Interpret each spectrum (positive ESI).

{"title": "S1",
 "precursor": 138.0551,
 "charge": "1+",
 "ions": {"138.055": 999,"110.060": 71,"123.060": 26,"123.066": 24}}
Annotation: The ion is C7H8NO2+. Estimated probability 0.98. It comes off at 0.7 min. Collision energy 15.
Annotated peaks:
- 110.060 C6H8NO+ (CO lost)
- 138.055 C7H8NO2+ (precursor)

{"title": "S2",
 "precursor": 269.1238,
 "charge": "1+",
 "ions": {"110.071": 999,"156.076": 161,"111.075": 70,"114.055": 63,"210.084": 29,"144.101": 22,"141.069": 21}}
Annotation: Tentative: N-Acetyl-L-carnosine (C11H16N4O4, [M+H]+), N(C(=O)CCNC(C)=O)C(Cc1cnc[nH]1)C(=O)O, or a close isomer. It comes off at 0.8 min. Collision energy 15.
Annotated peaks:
- 110.071 C5H8N3+
- 114.055 C5H8NO2+
- 156.076 C6H10N3O2+

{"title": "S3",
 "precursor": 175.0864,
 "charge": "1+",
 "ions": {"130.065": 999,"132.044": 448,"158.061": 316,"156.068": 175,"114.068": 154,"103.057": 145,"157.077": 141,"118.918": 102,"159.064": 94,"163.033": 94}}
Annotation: C10H11N2O+; most likely C10H10N2O as [M+H]+. No structure assigned. Estimated probability 0.87. It comes off at 0.9 min. Collision energy 15.
Annotated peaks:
- 130.065 C9H8N+ (CH3NO lost)
- 132.044 C8H6NO+ (C2H5N lost)
- 157.077 C10H9N2+ (H2O lost)
- 158.061 C10H8NO+ (NH3 lost)

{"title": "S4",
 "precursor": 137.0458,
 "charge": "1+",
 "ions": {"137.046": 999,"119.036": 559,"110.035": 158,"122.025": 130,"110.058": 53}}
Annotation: C5H5N4O+; most likely C5H4N4O as [M+H]+. No structure assigned. Estimated probability 0.91. It comes off at 0.9 min. Collision energy 15.
Annotated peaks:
- 110.035 C4H4N3O+ (HCN lost)
- 119.036 C5H3N4+ (H2O lost)
- 137.046 C5H5N4O+ (precursor)
Structure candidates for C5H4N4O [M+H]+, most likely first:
- 37% Hypoxanthine, Oc1ncnc2nc[nH]c12
- 6% Allopurinol, Oc1ncnc2n[nH]cc12
- 57% not listed

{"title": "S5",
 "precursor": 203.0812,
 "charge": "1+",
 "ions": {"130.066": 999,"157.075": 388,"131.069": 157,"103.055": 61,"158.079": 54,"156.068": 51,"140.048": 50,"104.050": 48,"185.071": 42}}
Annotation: C11H11N2O2+; most likely C11H10N2O2 as [M+H]+. No structure assigned. Estimated probability 0.89. It comes off at 1.5 min. Collision energy 15.
Annotated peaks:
- 103.055 C8H7+
- 104.050 C7H6N+ (C4H5NO2 lost)
- 130.066 C9H8N+ (C2H3NO2 lost)
- 140.048 C10H6N+ (CH5NO2 lost)
- 157.075 C10H9N2+ (CH2O2 lost)
- 185.071 C11H9N2O+ (H2O lost)
Structure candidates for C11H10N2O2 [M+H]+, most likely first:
- 9% Imino-tryptophan, N=C(Cc1c[nH]c2ccccc12)C(=O)O
- 3% 2-(1H-1,4-benzodiazepin-3-yl)acetic acid, O=C(O)CC1=CNc2ccccc2C=N1
- 88% not listed

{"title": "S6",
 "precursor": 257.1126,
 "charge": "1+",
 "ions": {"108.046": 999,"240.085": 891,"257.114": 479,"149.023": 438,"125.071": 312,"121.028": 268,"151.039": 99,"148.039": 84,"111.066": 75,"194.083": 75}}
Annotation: Ion formula probably C11H17N2O5+. Estimated probability 0.58. It comes off at 1.5 min. Collision energy 15.
Annotated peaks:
- 108.046 C6H6NO+
- 121.028 C7H5O2+
- 125.071 C6H9N2O+
- 148.039 C8H6NO2+
- 149.023 C8H5O3+
- 151.039 C8H7O3+
- 194.083 C10H12NO3+ (CH5NO2 lost)
- 240.085 C11H14NO5+ (NH3 lost)
- 257.114 C11H17N2O5+ (precursor)
Structure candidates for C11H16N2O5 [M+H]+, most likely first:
- 44% 1-(beta-Ribofuranosyl)-1,4-dihydronicotinamide, NC(=O)C1=CN(C2OC(CO)C(O)C2O)C=CC1
- 56% not listed

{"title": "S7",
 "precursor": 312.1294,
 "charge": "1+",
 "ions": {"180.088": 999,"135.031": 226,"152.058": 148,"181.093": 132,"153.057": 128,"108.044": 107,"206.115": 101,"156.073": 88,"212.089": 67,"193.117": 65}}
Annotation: C12H18N5O5+; most likely C12H17N5O5 as [M+H]+. No structure assigned. Estimated probability 1.00. It comes off at 1.9 min. Collision energy 15.
Annotated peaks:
- 108.044 C6H6NO+
- 135.031 C5H3N4O+
- 180.088 C7H10N5O+
Structure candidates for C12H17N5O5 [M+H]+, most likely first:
- 16% N2,N2-Dimethylguanosine, CN(C)c1nc2c(ncn2C2OC(CO)C(O)C2O)c(=O)[nH]1
- 6% CCNc1nc2c(ncn2C2OC(CO)C(O)C2O)c(=O)[nH]1
- 4% CCNc1nc2c(=O)[nH]cnc2n1C1OC(CO)C(O)C1O
- 74% not listed

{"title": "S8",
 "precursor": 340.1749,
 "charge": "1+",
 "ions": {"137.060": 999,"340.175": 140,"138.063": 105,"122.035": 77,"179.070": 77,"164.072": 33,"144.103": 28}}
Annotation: The ion is C17H26NO6+. Estimated probability 0.98. It comes off at 2.2 min. Collision energy 15.
Annotated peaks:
- 137.060 C8H9O2+
- 179.070 C10H11O3+
- 340.175 C17H26NO6+ (precursor)

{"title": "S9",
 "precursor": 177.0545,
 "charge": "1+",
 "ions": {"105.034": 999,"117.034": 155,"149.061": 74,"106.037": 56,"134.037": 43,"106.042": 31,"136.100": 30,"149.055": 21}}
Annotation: The ion is C10H9O3+. Estimated probability 0.97. It comes off at 2.4 min. Collision energy 15.
Annotated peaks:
- 105.034 C7H5O+ (C3H4O2 lost)
- 117.034 C8H5O+ (C2H4O2 lost)
- 149.061 C9H9O2+ (CO lost)

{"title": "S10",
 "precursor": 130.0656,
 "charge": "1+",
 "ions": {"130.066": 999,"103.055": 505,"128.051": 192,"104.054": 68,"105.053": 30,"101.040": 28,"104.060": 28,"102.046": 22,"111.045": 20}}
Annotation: The ion is C9H8N+. Estimated probability 1.00. It comes off at 2.8 min. Collision energy 15.
Annotated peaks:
- 101.040 C8H5+ (CH3N lost)
- 103.055 C8H7+ (HCN lost)
- 130.066 C9H8N+ (precursor)

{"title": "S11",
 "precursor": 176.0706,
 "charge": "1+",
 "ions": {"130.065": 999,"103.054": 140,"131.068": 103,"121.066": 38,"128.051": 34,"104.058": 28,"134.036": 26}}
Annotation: C10H10NO2+; most likely C10H9NO2 as [M+H]+. No structure assigned. Likely class: Indoles and derivatives. Estimated probability 1.00. It comes off at 2.8 min. Collision energy 15.
Annotated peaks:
- 103.054 C8H7+ (C2H3NO2 lost)
- 130.065 C9H8N+ (CH2O2 lost)
Structure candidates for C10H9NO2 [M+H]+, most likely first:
- 35% Indole-3-acetic acid, O=C(O)Cc1c[nH]c2ccccc12
- 65% not listed

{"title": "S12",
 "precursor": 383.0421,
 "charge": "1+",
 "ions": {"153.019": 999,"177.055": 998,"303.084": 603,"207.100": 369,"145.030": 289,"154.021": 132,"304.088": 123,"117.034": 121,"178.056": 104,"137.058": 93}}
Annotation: C16H15O9S+; most likely C16H14O9S as [M+H]+. No structure assigned. Estimated probability 0.94. It comes off at 2.9 min. Collision energy 15.
Annotated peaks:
- 117.034 C8H5O+
- 145.030 C9H5O2+
- 153.019 C7H5O4+
- 177.055 C10H9O3+
- 303.084 C16H15O6+ (SO3 lost)
Structure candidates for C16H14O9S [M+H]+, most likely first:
- 9% Hesperetin 7-sulfate, COc1ccc(C2CC(=O)c3c(O)cc(OS(=O)(=O)O)cc3O2)cc1O
- 4% COc1cc(C2CC(=O)c3c(O)cc(OS(=O)(=O)O)cc3O2)ccc1O
- 87% not listed

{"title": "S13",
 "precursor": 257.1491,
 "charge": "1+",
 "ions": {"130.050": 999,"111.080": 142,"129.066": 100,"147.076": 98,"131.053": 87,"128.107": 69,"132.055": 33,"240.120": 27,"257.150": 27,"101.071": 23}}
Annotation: C12H21N2O4+; most likely C12H20N2O4 as [M+H]+. No structure assigned. Estimated probability 0.93. It comes off at 3.0 min. Collision energy 15.
Annotated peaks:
- 111.080 C7H11O+
- 128.107 C7H14NO+
- 129.066 C5H9N2O2+
- 130.050 C5H8NO3+
- 147.076 C5H11N2O3+
- 257.150 C12H21N2O4+ (precursor)
Structure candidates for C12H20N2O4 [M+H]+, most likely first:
- 8% C=CCCCCC(=O)NC(CCC(N)=O)C(=O)O (in silico)
- 3% N(2)-[(2E)-3-methylhex-2-enoyl]-glutamine, CCCC(C)=CC(=O)NC(CCC(N)=O)C(=O)O
- 89% not listed

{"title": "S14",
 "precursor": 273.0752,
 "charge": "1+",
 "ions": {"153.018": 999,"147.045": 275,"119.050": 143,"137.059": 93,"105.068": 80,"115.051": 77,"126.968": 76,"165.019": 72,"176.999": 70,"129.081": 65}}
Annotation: The ion is C15H13O5+. Estimated probability 1.00. It comes off at 3.8 min. Collision energy 15.
Annotated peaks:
- 119.050 C8H7O+
- 137.059 C8H9O2+
- 147.045 C9H7O2+
- 153.018 C7H5O4+
- 165.019 C8H5O4+

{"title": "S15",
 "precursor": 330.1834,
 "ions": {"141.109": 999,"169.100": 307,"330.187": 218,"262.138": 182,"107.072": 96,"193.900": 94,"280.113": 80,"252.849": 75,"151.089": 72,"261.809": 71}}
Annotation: Unknown. It comes off at 4.6 min. Collision energy 15.

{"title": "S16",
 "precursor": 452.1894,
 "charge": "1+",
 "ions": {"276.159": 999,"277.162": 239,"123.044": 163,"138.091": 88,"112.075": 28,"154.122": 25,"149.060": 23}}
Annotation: C22H30NO9+; most likely C22H29NO9 as [M+H]+. No structure assigned. Estimated probability 0.93. It comes off at 4.9 min. Collision energy 15.
Annotated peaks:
- 123.044 C7H7O2+
- 138.091 C8H12NO+
- 276.159 C16H22NO3+
Structure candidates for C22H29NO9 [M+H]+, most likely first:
- 8% O=C(O)C1OC(Oc2cc(CCC=CC(=O)N3CCCCC3)ccc2O)C(O)C(O)C1O (in silico)
- 3% O=C(O)C1OC(Oc2ccc(CCC=CC(=O)N3CCCCC3)cc2O)C(O)C(O)C1O (in silico)
- 89% not listed

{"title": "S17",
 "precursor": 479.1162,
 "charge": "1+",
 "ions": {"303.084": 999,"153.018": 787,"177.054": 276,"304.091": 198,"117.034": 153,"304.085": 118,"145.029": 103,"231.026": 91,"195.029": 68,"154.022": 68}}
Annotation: The ion is C22H23O12+. Estimated probability 1.00. It comes off at 5.1 min. Collision energy 15.
Annotated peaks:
- 117.034 C8H5O+
- 145.029 C9H5O2+
- 153.018 C7H5O4+
- 177.054 C10H9O3+
- 195.029 C9H7O5+
- 303.084 C16H15O6+

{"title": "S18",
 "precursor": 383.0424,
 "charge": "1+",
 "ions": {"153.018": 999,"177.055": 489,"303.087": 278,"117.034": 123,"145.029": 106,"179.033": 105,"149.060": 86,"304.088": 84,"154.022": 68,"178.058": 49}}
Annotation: C16H15O9S+; most likely C16H14O9S as [M+H]+. No structure assigned. Estimated probability 0.99. It comes off at 5.8 min. Collision energy 15.
Annotated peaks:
- 117.034 C8H5O+
- 145.029 C9H5O2+
- 149.060 C9H9O2+
- 153.018 C7H5O4+
- 177.055 C10H9O3+
- 179.033 C9H7O4+
- 303.087 C16H15O6+ (SO3 lost)
Structure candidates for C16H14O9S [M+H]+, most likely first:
- 9% Hesperetin 7-sulfate, COc1ccc(C2CC(=O)c3c(O)cc(OS(=O)(=O)O)cc3O2)cc1O
- 4% COc1cc(C2CC(=O)c3c(O)cc(OS(=O)(=O)O)cc3O2)ccc1O
- 87% not listed

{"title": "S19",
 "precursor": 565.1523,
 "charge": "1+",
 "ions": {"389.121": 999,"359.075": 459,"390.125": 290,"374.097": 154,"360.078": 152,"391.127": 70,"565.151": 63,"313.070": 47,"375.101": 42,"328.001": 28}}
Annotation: C26H29O14+; most likely C26H28O14 as [M+H]+. No structure assigned. Estimated probability 0.95. It comes off at 6.0 min. Collision energy 15.
Annotated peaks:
- 313.070 C17H13O6+
- 359.075 C18H15O8+
- 389.121 C20H21O8+
- 565.151 C26H29O14+ (precursor)

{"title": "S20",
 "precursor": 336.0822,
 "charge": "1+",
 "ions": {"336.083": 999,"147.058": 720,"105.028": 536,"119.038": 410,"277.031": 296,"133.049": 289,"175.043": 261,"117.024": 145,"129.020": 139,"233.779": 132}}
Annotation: Ion C15H15FN3O3S+; neutral C15H14FN3O3S, RDBE 10; structure open. It comes off at 6.5 min. Collision energy 15.
Annotated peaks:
- 105.028 C2H5N2O3+
- 133.049 C6H10FS+
- 175.043 C7H11O3S+
- 336.083 C15H15FN3O3S+ (precursor)

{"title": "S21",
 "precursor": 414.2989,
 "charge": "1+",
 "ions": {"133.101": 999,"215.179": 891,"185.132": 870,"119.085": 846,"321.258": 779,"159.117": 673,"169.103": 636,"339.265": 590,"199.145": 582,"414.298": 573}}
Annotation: The ion is C26H40NO3+. Estimated probability 0.97. It comes off at 6.9 min. Collision energy 15.
Annotated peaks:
- 119.085 C9H11+
- 133.101 C10H13+
- 159.117 C12H15+
- 169.103 C13H13+
- 185.132 C14H17+
- 215.179 C16H23+
- 321.258 C24H33+ (C2H7NO3 lost)
- 414.298 C26H40NO3+ (precursor)

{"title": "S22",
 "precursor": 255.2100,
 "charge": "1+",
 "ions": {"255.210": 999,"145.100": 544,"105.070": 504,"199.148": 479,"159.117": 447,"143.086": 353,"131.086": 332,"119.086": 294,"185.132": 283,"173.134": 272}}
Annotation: The ion is C19H27+. Estimated probability 0.97. It comes off at 7.0 min. Collision energy 15.
Annotated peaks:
- 105.070 C8H9+
- 119.086 C9H11+
- 131.086 C10H11+
- 143.086 C11H11+
- 145.100 C11H13+
- 159.117 C12H15+ (C7H12 lost)
- 173.134 C13H17+ (C6H10 lost)
- 185.132 C14H17+ (C5H10 lost)
- 199.148 C15H19+ (C4H8 lost)
- 255.210 C19H27+ (precursor)

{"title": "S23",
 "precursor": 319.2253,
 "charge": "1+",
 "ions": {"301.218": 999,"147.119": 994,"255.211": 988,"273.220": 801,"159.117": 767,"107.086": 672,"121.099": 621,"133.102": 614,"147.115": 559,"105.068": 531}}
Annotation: The ion is C20H31O3+. Estimated probability 1.00. It comes off at 7.2 min. Collision energy 15.
Annotated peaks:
- 107.086 C8H11+
- 133.102 C10H13+
- 159.117 C12H15+
- 255.211 C19H27+ (CH2O2 + H2O lost)
- 273.220 C19H29O+ (CH2O2 lost)
- 301.218 C20H29O2+ (H2O lost)
Structure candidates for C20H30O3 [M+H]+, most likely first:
- 10% Isosteviol, CC12CCC3C(CCC4C(C)(C(=O)O)CCCC34C)(CC1=O)C2
- 90% not listed

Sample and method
Acquired on: Waters SYNAPT G2-S
